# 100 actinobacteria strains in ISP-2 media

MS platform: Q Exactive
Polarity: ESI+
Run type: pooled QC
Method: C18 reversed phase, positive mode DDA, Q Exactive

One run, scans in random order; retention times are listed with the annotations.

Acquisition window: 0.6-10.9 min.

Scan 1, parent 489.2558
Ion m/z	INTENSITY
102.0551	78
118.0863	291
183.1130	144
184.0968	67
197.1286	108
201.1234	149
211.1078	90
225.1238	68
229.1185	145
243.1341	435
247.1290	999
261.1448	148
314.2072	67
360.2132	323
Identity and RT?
Likely formula C21H36N4O9 ([M+H]+, ion C21H37N4O9+). Likely class: Carboxylic acids and derivatives. It comes off at 2.4 min.
Annotated peaks: 102.0551: C4H8NO2+; 118.0863: C5H12NO2+; 183.1130: C9H15N2O2+; 184.0968: C9H14NO3+; 197.1286: C10H17N2O2+; 201.1234: C9H17N2O3+; 211.1078: C10H15N2O3+; 225.1238: C11H17N2O3+; 229.1185: C10H17N2O4+; 243.1341: C11H19N2O4+; 247.1290: C10H19N2O5+; 261.1448: C11H21N2O5+; 314.2072: C15H28N3O4+; 360.2132: C16H30N3O6+

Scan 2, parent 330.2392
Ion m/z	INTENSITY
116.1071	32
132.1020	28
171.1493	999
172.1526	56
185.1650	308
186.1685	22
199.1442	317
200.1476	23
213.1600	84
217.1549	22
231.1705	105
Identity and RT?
Likely formula C16H31N3O4 ([M+H]+, ion C16H32N3O4+). It comes off at 2.4 min.
Annotated peaks: 171.1493: C9H19N2O+; 185.1650: C10H21N2O+; 199.1442: C10H19N2O2+; 213.1600: C11H21N2O2+; 231.1705: C11H23N2O3+ (loss of C5H9NO)
Chance of each structure for C16H31N3O4 [M+H]+: Val-Val-Ile, CCC(C)C(NC(=O)C(NC(=O)C(N)C(C)C)C(C)C)C(=O)O, p=25%; Val-Val-Leu, CC(C)CC(NC(=O)C(NC(=O)C(N)C(C)C)C(C)C)C(=O)O, p=16%; none of these, p=59%

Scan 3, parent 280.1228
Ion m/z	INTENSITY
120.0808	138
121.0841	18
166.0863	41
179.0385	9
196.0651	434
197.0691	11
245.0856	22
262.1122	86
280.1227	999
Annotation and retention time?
Likely formula C12H17N5OS ([M+H]+, ion C12H18N5OS+). It comes off at 2.6 min.
Annotated peaks: 120.0808: C8H10N+; 196.0651: C7H10N5S+ (loss of C5H8O); 245.0856: C12H13N4S+ (loss of H2O + NH3); 262.1122: C12H16N5S+ (loss of H2O); 280.1227: C12H18N5OS+ (precursor)
Chance of each structure for C12H17N5OS [M+H]+: CSc1nc(NCC=C(C)CO)c2c(ncn2C)n1, p=41%; CSc1nc(N(C)CC=C(C)CO)c2[nH]cnc2n1 (in silico), p=6%; none of these, p=53%

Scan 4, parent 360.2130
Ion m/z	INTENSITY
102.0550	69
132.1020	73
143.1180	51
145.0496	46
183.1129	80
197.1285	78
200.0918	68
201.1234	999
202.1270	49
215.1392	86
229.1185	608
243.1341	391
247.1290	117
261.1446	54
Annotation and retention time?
Likely formula C16H29N3O6 ([M+H]+, ion C16H30N3O6+). It comes off at 2.2 min.
Annotated peaks: 102.0550: C4H8NO2+; 132.1020: C6H14NO2+; 143.1180: C7H15N2O+; 145.0496: C6H9O4+; 183.1129: C9H15N2O2+; 197.1285: C10H17N2O2+; 200.0918: C9H14NO4+; 201.1234: C9H17N2O3+; 215.1392: C10H19N2O3+; 229.1185: C10H17N2O4+; 243.1341: C11H19N2O4+; 247.1290: C10H19N2O5+; 261.1446: C11H21N2O5+ (loss of C5H9NO)

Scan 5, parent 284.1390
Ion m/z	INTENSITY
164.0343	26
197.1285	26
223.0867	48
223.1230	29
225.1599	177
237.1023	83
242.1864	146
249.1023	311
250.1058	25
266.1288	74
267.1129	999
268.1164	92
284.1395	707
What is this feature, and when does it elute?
Composition C16H18N3O2+; not identified further. It comes off at 2.3 min.
Annotated peaks: 223.0867: C14H11N2O+ (loss of C2H7NO); 237.1023: C15H13N2O+ (loss of CH5NO); 249.1023: C16H13N2O+ (loss of H2O + NH3); 266.1288: C16H16N3O+ (loss of H2O); 267.1129: C16H15N2O2+ (loss of NH3); 284.1395: C16H18N3O2+ (precursor)

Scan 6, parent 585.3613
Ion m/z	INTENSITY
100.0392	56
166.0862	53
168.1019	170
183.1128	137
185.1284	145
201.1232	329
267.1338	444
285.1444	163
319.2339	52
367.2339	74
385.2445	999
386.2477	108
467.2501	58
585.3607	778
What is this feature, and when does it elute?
Neutral formula C27H48N6O8 ([M+H]+); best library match dehydroxynocardamine, SMILES O=C1CCC(=O)NCCCCCN(O)C(=O)CCC(=O)NCCCCCN(O)C(=O)CCC(=O)NCCCCCN1. A positional isomer or stereoisomer could give the same spectrum. It comes off at 2.7 min.
Annotated peaks: 100.0392: C4H6NO2+; 166.0862: C9H12NO2+; 168.1019: C9H14NO2+; 183.1128: C9H15N2O2+; 185.1284: C9H17N2O2+; 201.1232: C9H17N2O3+; 267.1338: C13H19N2O4+; 285.1444: C13H21N2O5+; 319.2339: C14H31N4O4+; 385.2445: C18H33N4O5+; 467.2501: C22H35N4O7+; 585.3607: C27H49N6O8+ (precursor)

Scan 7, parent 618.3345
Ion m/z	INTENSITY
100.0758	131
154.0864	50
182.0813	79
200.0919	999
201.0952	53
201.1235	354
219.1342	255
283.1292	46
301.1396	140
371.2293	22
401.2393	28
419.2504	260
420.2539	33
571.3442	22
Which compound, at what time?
Likely formula C27H47N5O11 ([M+H]+, ion C27H48N5O11+). Likely class: Fatty Acyls. It comes off at 2.8 min.
Annotated peaks: 100.0758: C5H10NO+; 154.0864: C8H12NO2+; 182.0813: C9H12NO3+; 200.0919: C9H14NO4+; 201.1235: C9H17N2O3+; 219.1342: C9H19N2O4+; 283.1292: C13H19N2O5+; 301.1396: C13H21N2O6+; 419.2504: C18H35N4O7+

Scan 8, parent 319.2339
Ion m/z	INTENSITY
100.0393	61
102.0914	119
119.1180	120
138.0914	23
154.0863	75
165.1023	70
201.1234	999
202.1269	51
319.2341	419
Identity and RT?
Likely formula C14H30N4O4 ([M+H]+, ion C14H31N4O4+). It comes off at 2.3 min.
Annotated peaks: 100.0393: C4H6NO2+; 102.0914: C5H12NO+; 119.1180: C5H15N2O+; 154.0863: C8H12NO2+; 165.1023: C9H13N2O+; 201.1234: C9H17N2O3+; 319.2341: C14H31N4O4+ (precursor)
Chance of each structure for C14H30N4O4 [M+H]+: NCCCCCN(O)C(=O)CCC(=O)NCCCCCNO (in silico), p=15%; NCCCCCN(O)C(=O)CCC(=O)N(O)CCCCCN (in silico), p=6%; none of these, p=79%

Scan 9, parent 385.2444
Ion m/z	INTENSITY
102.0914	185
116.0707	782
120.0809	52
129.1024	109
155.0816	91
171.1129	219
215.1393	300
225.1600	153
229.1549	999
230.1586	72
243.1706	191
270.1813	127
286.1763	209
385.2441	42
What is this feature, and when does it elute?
Likely formula C18H32N4O5 ([M+H]+, ion C18H33N4O5+). It comes off at 2.4 min.
Annotated peaks: 102.0914: C5H12NO+; 116.0707: C5H10NO2+; 120.0809: C8H10N+; 129.1024: C6H13N2O+; 155.0816: C7H11N2O2+; 171.1129: C8H15N2O2+; 215.1393: C10H19N2O3+; 225.1600: C12H21N2O2+; 229.1549: C11H21N2O3+; 243.1706: C12H23N2O3+; 270.1813: C13H24N3O3+; 286.1763: C13H24N3O4+ (loss of C5H9NO); 385.2441: C18H33N4O5+ (precursor)

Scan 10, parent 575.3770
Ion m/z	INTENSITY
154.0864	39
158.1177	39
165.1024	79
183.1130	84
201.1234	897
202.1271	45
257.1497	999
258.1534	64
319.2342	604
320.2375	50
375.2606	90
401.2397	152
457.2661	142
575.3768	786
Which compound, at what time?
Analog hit: deferoxamine | CC(=O)N(O)CCCCCNC(=O)CCC(=O)N(O)CCCCCNC(=O)CCC(=O)N(O)CCCCCN | [M+H]+ | delta +14.0157 | +CH2. That gives C26H50N6O8 ([M+H]+). Probably one more CH2 (methylated form or homolog); the site is not known. The scaffold is a hypothesis. It comes off at 2.5 min.
Annotated peaks: 154.0864: C8H12NO2+; 158.1177: C8H16NO2+; 165.1024: C9H13N2O+; 183.1130: C9H15N2O2+; 201.1234: C9H17N2O3+; 257.1497: C12H21N2O4+; 319.2342: C14H31N4O4+; 375.2606: C17H35N4O5+; 401.2397: C18H33N4O6+; 457.2661: C21H37N4O7+; 575.3768: C26H51N6O8+ (precursor)

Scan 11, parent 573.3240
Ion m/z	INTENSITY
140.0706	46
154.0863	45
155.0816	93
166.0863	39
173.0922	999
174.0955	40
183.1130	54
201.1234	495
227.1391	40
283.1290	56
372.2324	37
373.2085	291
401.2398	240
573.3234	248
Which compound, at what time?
Likely formula C25H44N6O9 ([M+H]+, ion C25H45N6O9+). It comes off at 2.6 min.
Annotated peaks: 140.0706: C7H10NO2+; 154.0863: C8H12NO2+; 155.0816: C7H11N2O2+; 173.0922: C7H13N2O3+; 183.1130: C9H15N2O2+; 201.1234: C9H17N2O3+; 283.1290: C13H19N2O5+; 373.2085: C16H29N4O6+; 401.2398: C18H33N4O6+; 573.3234: C25H45N6O9+ (precursor)
Chance of each structure for C25H44N6O9 [M+H]+: O=C1CCC(=O)N(O)CCCCCNC(=O)CCC(=O)N(O)CCCCNC(=O)CCC(=O)N(O)CCCCN1, p=18%; O=C1CCC(=O)N(O)CCCCCNC(=O)CCC(=O)N(O)CCCNC(=O)CCC(=O)N(O)CCCCCN1 (in silico), p=7%; none of these, p=75%

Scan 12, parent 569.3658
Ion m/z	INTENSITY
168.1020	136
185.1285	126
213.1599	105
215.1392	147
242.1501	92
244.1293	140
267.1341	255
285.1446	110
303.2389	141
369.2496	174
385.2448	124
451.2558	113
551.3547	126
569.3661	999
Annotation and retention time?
Likely formula C27H48N6O7 ([M+H]+, ion C27H49N6O7+). It comes off at 2.6 min.
Annotated peaks: 168.1020: C9H14NO2+; 185.1285: C9H17N2O2+; 213.1599: C11H21N2O2+; 215.1392: C10H19N2O3+; 242.1501: C11H20N3O3+; 244.1293: C10H18N3O4+; 267.1341: C13H19N2O4+; 285.1446: C13H21N2O5+; 303.2389: C14H31N4O3+; 369.2496: C18H33N4O4+; 385.2448: C18H33N4O5+; 451.2558: C22H35N4O6+; 551.3547: C27H47N6O6+ (loss of H2O); 569.3661: C27H49N6O7+ (precursor)
Chance of each structure for C27H48N6O7 [M+H]+: O=C1CCC(=O)NCCCCCNC(=O)CCC(=O)N(O)CCCCCNC(=O)CCC(=O)NCCCCCN1 (in silico), p=16%; none of these, p=84%

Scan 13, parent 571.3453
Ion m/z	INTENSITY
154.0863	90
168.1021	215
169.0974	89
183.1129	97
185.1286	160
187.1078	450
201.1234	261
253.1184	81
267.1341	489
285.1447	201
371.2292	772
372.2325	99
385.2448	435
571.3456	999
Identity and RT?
Likely formula C26H46N6O8 ([M+H]+, ion C26H47N6O8+). It comes off at 2.5 min.
Annotated peaks: 154.0863: C8H12NO2+; 168.1021: C9H14NO2+; 169.0974: C8H13N2O2+; 183.1129: C9H15N2O2+; 185.1286: C9H17N2O2+; 187.1078: C8H15N2O3+; 201.1234: C9H17N2O3+; 253.1184: C12H17N2O4+; 267.1341: C13H19N2O4+; 285.1447: C13H21N2O5+; 371.2292: C17H31N4O5+; 385.2448: C18H33N4O5+; 571.3456: C26H47N6O8+ (precursor)

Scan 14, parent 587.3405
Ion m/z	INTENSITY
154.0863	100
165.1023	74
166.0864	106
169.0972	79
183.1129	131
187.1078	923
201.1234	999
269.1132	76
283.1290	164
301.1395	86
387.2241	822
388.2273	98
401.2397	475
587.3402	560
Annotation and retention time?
Level 2: desmethylenylnocardamine | C26H46N6O9 | [M+H]+ | O=C1CCC(=O)N(O)CCCCCNC(=O)CCC(=O)N(O)CCCCNC(=O)CCC(=O)N(O)CCCCCN1. It comes off at 2.7 min.
Annotated peaks: 154.0863: C8H12NO2+; 165.1023: C9H13N2O+; 166.0864: C9H12NO2+; 169.0972: C8H13N2O2+; 183.1129: C9H15N2O2+; 187.1078: C8H15N2O3+; 201.1234: C9H17N2O3+; 269.1132: C12H17N2O5+; 283.1290: C13H19N2O5+; 301.1395: C13H21N2O6+; 387.2241: C17H31N4O6+; 401.2397: C18H33N4O6+; 587.3402: C26H47N6O9+ (precursor)

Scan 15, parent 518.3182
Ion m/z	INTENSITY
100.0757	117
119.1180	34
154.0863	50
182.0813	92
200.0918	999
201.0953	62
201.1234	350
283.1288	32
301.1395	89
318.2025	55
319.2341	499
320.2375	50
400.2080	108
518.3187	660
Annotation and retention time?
Likely formula C23H43N5O8 ([M+H]+, ion C23H44N5O8+). It comes off at 2.1 min.
Annotated peaks: 100.0757: C5H10NO+; 154.0863: C8H12NO2+; 182.0813: C9H12NO3+; 200.0918: C9H14NO4+; 201.1234: C9H17N2O3+; 301.1395: C13H21N2O6+; 318.2025: C14H28N3O5+; 319.2341: C14H31N4O4+; 400.2080: C18H30N3O7+; 518.3187: C23H44N5O8+ (precursor)
Chance of each structure for C23H43N5O8 [M+H]+: NCCCCCN(O)C(=O)CCC(=O)NCCCCCN(O)C(=O)CCC(=O)NCCCCC(=O)O (in silico), p=9%; CC(C)C(NC(=O)CCC(=O)N(O)CCCCCNC(=O)CCC(=O)N(O)CCCCCN)C(=O)O (in silico), p=8%; none of these, p=83%

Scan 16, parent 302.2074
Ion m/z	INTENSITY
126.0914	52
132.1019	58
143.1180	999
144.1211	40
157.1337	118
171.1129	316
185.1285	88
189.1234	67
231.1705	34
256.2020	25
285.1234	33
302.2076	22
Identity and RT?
Likely formula C14H27N3O4 ([M+H]+, ion C14H28N3O4+). It comes off at 1.9 min.
Annotated peaks: 126.0914: C7H12NO+; 132.1019: C6H14NO2+; 143.1180: C7H15N2O+; 157.1337: C8H17N2O+; 171.1129: C8H15N2O2+; 185.1285: C9H17N2O2+; 189.1234: C8H17N2O3+; 302.2076: C14H28N3O4+ (precursor)

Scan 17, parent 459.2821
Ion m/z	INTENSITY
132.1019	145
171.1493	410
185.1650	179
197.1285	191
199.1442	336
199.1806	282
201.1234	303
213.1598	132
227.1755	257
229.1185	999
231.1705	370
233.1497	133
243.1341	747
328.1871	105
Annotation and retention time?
Likely formula C21H38N4O7 ([M+H]+, ion C21H39N4O7+). It comes off at 2.6 min.
Annotated peaks: 132.1019: C6H14NO2+; 171.1493: C9H19N2O+; 185.1650: C10H21N2O+; 197.1285: C10H17N2O2+; 199.1442: C10H19N2O2+; 199.1806: C11H23N2O+; 201.1234: C9H17N2O3+; 213.1598: C11H21N2O2+; 227.1755: C12H23N2O2+; 229.1185: C10H17N2O4+; 231.1705: C11H23N2O3+; 233.1497: C10H21N2O4+; 243.1341: C11H19N2O4+; 328.1871: C15H26N3O5+

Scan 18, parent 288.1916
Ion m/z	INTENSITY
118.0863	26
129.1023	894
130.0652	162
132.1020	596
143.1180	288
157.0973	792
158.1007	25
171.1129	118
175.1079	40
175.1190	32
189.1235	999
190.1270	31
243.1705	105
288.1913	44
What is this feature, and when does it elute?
Likely formula C13H25N3O4 ([M+H]+, ion C13H26N3O4+). Likely class: Polypeptides. It comes off at 2.0 min.
Annotated peaks: 129.1023: C6H13N2O+; 130.0652: C9H8N+; 132.1020: C6H14NO2+; 143.1180: C7H15N2O+; 157.0973: C7H13N2O2+; 171.1129: C8H15N2O2+; 175.1079: C7H15N2O3+; 189.1235: C8H17N2O3+ (loss of C5H9NO); 243.1705: C12H23N2O3+ (loss of CH3NO); 288.1913: C13H26N3O4+ (precursor)
Chance of each structure for C13H25N3O4 [M+H]+: Val-Gly-Ile, CCC(C)C(NC(=O)CNC(=O)C(N)C(C)C)C(=O)O, p=16%; Val-Gly-Leu, CC(C)CC(NC(=O)CNC(=O)C(N)C(C)C)C(=O)O, p=4%; none of these, p=80%

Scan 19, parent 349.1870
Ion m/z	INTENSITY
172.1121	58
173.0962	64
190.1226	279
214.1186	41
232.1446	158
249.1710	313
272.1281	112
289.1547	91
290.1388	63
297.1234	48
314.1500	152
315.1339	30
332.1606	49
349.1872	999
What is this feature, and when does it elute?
Likely formula C17H24N4O4 ([M+H]+, ion C17H25N4O4+). It comes off at 2.3 min.
Annotated peaks: 172.1121: C12H14N+; 173.0962: C12H13O+; 190.1226: C12H16NO+; 214.1186: C9H16N3O3+; 232.1446: C13H18N3O+; 249.1710: C13H21N4O+; 272.1281: C16H18NO3+ (loss of CH7N3O); 289.1547: C16H21N2O3+ (loss of CH4N2O); 290.1388: C16H20NO4+ (loss of CH5N3); 314.1500: C17H20N3O3+ (loss of H2O + NH3); 332.1606: C17H22N3O4+ (loss of NH3); 349.1872: C17H25N4O4+ (precursor)

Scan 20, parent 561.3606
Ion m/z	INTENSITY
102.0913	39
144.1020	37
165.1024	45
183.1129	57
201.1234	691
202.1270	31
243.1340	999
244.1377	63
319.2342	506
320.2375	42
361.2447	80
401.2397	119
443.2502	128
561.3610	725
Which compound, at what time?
Neutral formula C25H48N6O8 ([M+H]+); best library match deferoxamine, SMILES C(CC(=O)N(O)CCCCCNC(=O)CCC(=O)N(O)CCCCCN)C(=O)NCCCCCN(O)C(C)=O. It comes off at 2.2 min.
Annotated peaks: 102.0913: C5H12NO+; 144.1020: C7H14NO2+ (*CCCCCN(O)C(C)=O); 165.1024: C9H13N2O+; 183.1129: C9H15N2O2+; 201.1234: C9H17N2O3+; 243.1340: C11H19N2O4+ (*C(=O)CCC(=O)NCCCCCN(O)C(C)=O); 319.2342: C14H31N4O4+ (*N(O)CCCCCNC(=O)CCC(=O)N(O)CCCCCN); 361.2447: C16H33N4O5+; 401.2397: C18H33N4O6+; 443.2502: C20H35N4O7+; 561.3610: C25H49N6O8+ (precursor)

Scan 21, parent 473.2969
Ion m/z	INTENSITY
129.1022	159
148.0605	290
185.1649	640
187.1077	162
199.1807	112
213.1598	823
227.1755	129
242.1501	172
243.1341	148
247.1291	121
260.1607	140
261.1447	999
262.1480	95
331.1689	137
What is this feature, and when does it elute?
Likely formula C22H40N4O7 ([M+H]+, ion C22H41N4O7+). It comes off at 2.3 min.
Annotated peaks: 129.1022: C6H13N2O+; 148.0605: C5H10NO4+; 185.1649: C10H21N2O+; 187.1077: C8H15N2O3+; 199.1807: C11H23N2O+; 213.1598: C11H21N2O2+; 227.1755: C12H23N2O2+; 242.1501: C11H20N3O3+; 243.1341: C11H19N2O4+; 247.1291: C10H19N2O5+; 260.1607: C11H22N3O4+; 261.1447: C11H21N2O5+

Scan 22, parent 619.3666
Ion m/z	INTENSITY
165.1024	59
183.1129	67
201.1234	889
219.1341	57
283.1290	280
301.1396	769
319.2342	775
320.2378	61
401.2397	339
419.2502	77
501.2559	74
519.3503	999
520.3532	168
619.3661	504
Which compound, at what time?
Tentative: Desferrioxamine G1 (C27H50N6O10, [M+H]+), NCCCCCN(O)C(=O)CCC(=O)NCCCCCN(O)C(=O)CCC(=O)NCCCCCN(O)C(=O)CCC(=O)O, or a close isomer. It comes off at 2.3 min.
Annotated peaks: 201.1234: C9H17N2O3+; 301.1396: C13H21N2O6+; 319.2342: C14H31N4O4+; 519.3503: C23H47N6O7+; 619.3661: C27H51N6O10+ (precursor)

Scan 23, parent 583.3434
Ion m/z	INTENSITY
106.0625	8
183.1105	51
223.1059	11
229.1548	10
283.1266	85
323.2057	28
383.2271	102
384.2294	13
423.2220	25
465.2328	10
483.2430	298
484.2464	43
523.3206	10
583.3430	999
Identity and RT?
deferoxamine, CC(=O)N(O)CCCCCNC(=O)CCC(=O)N(O)CCCCCNC(=O)CCC(=O)N(O)CCCCCN or a close isomer (C25H48N6O8, [M+Na]+). It comes off at 2.3 min.
Annotated peaks: 183.1105: C7H16N2NaO2+; 283.1266: C11H20N2NaO5+; 383.2271: C16H32N4NaO5+; 423.2220: C18H32N4NaO6+; 483.2430: C20H36N4NaO8+; 583.3430: C25H48N6NaO8+ (precursor)
Chance of each structure for C25H48N6O8 [M+Na]+: deferoxamine, CC(=O)N(O)CCCCCNC(=O)CCC(=O)N(O)CCCCCNC(=O)CCC(=O)N(O)CCCCCN, p=36%; CCCC(CNC(=O)CCC(=O)N(O)CCCCCN)N(O)C(=O)CCC(=O)NCCCCCN(O)C(C)=O, p=10%; CCC(=O)N(C(=O)N(O)CCCCCN)C(CC)CCN(O)C(=O)CCC(=O)NCCCCCN(O)C(C)=O, p=9%; CC(=O)ONCCCCCNC(=O)CCC(=O)N(O)CCCCCNC(=O)CCC(=O)N(O)CCCCCN, p=8%; none of these, p=37%

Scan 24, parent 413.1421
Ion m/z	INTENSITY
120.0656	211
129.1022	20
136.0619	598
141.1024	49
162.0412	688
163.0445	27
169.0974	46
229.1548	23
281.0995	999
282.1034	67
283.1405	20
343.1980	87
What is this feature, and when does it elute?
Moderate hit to N6-Threonylcarbamoyladenosine, CC(O)C(NC(=O)Nc1ncnc2c1ncn2C1OC(CO)C(O)C1O)C(=O)O; C15H20N6O8 as [M+H]+. The formula is firmer than the structure. It comes off at 1.8 min.
Annotated peaks: 120.0656: C4H10NO3+; 136.0619: C5H6N5+; 162.0412: C6H4N5O+; 281.0995: C10H13N6O4+

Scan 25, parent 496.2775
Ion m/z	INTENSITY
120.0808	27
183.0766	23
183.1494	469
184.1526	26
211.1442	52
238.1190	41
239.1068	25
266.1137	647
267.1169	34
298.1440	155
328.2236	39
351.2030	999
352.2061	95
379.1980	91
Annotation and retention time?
Likely formula C23H37N5O7 ([M+H]+, ion C23H38N5O7+). Likely class: Polypeptides. It comes off at 2.8 min.
Annotated peaks: 183.1494: C10H19N2O+; 211.1442: C11H19N2O2+; 238.1190: C11H16N3O3+; 266.1137: C12H16N3O4+; 351.2030: C17H27N4O4+; 379.1980: C18H27N4O5+
Chance of each structure for C23H37N5O7 [M+H]+: CCC(C)C(NC(=O)C1CCCN1C(=O)CNC(=O)C1CCC(=O)N1)C(=O)NC(C(=O)O)C(C)C (in silico), p=15%; CC(C)CC(NC(=O)C1CCCN1C(=O)CNC(=O)C1CCC(=O)N1)C(=O)NC(C(=O)O)C(C)C (in silico), p=4%; none of these, p=81%

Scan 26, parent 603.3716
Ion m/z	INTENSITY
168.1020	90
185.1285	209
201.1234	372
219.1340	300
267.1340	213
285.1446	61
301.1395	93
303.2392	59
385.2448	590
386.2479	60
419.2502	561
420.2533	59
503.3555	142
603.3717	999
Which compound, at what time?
Likely formula C27H50N6O9 ([M+H]+, ion C27H51N6O9+). It comes off at 2.2 min.
Annotated peaks: 168.1020: C9H14NO2+; 185.1285: C9H17N2O2+; 201.1234: C9H17N2O3+; 219.1340: C9H19N2O4+; 267.1340: C13H19N2O4+; 285.1446: C13H21N2O5+; 301.1395: C13H21N2O6+; 303.2392: C14H31N4O3+; 419.2502: C18H35N4O7+; 503.3555: C23H47N6O6+; 603.3717: C27H51N6O9+ (precursor)
Chance of each structure for C27H50N6O9 [M+H]+: NCCCCCNC(=O)CCC(=O)N(O)CCCCCNC(=O)CCC(=O)N(O)CCCCCNC(=O)CCC(=O)O (in silico), p=12%; none of these, p=88%

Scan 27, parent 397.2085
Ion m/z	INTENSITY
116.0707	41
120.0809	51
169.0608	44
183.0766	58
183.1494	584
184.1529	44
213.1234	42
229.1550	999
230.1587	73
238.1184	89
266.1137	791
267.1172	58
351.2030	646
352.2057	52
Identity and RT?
Likely formula C18H28N4O6 ([M+H]+, ion C18H29N4O6+). It comes off at 2.3 min.
Annotated peaks: 116.0707: C5H10NO2+; 120.0809: C8H10N+; 169.0608: C7H9N2O3+; 183.0766: C8H11N2O3+; 183.1494: C10H19N2O+; 213.1234: C10H17N2O3+; 229.1550: C11H21N2O3+; 238.1184: C11H16N3O3+; 266.1137: C12H16N3O4+; 351.2030: C17H27N4O4+ (loss of CH2O2)
Chance of each structure for C18H28N4O6 [M+H]+: CCC(C)C(NC(=O)C1CCCN1C(=O)CNC(=O)C1CCC(=O)N1)C(=O)O (in silico), p=18%; CC(C)CC(NC(=O)C1CCCN1C(=O)CNC(=O)C1CCC(=O)N1)C(=O)O (in silico), p=5%; none of these, p=77%
